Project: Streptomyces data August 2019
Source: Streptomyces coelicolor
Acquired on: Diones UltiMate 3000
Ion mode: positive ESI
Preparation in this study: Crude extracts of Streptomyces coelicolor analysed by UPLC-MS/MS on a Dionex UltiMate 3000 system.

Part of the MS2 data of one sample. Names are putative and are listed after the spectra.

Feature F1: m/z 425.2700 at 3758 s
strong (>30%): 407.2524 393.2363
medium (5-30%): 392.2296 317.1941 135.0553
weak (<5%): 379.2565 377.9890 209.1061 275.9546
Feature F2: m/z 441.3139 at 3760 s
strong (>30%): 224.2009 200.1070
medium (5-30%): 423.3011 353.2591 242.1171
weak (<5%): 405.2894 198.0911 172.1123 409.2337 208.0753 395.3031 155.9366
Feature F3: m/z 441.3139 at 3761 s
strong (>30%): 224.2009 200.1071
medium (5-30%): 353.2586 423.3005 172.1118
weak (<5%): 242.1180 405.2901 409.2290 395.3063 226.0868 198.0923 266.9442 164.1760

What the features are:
F1 (425.2700): Unassigned.
F2 (441.3139): No confident match or formula.
F3 (441.3139): Unassigned.
